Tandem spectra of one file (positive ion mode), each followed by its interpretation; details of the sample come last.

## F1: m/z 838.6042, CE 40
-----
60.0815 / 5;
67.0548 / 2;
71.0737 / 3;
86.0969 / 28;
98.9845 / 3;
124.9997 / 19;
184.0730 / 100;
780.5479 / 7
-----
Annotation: No annotation. RT 344 s.

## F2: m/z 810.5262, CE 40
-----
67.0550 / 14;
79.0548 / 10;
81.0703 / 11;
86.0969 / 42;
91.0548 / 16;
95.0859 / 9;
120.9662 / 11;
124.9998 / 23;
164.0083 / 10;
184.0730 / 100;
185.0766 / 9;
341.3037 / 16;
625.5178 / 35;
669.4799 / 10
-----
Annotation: phosphatidylserine; PS 38:5; C44H76NO10P; [M+H]+. RT 360 s.

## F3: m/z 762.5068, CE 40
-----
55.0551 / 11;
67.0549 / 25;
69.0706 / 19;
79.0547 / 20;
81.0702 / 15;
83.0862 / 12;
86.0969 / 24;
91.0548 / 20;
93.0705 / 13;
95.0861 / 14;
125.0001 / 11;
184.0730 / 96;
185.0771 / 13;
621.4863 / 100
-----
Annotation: The ion is C41H74NNaO8P+. Class: Glycerophospholipids. Another ion of the same compound would help confirm this. Confidence 0.94. RT 374 s.

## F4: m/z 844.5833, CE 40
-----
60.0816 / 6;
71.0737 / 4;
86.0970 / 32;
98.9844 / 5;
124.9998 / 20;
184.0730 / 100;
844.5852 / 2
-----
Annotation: The ion is C47H84NNaO8P+. Class: Glycerophospholipids. Another ion of the same compound would help confirm this. Confidence 0.97. RT 365 s.

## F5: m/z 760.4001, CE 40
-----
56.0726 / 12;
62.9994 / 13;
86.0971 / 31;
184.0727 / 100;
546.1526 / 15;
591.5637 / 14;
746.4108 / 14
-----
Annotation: Not annotated. RT 382 s.

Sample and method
Sample origin: Mus musculus
Acquired on: Thermo Q Exactive Plus Orbitrap
Study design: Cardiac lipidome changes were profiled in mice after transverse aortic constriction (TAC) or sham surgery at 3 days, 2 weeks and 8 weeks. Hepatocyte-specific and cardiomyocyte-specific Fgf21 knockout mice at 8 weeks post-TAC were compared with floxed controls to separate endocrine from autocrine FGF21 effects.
Sample metadata: method: positive ion mode, reversed phase C18; treatment: sham surgery (control); material: heart; time: 2 weeks post-surgery; genotype: Fgf21 floxed control (wild type)
Data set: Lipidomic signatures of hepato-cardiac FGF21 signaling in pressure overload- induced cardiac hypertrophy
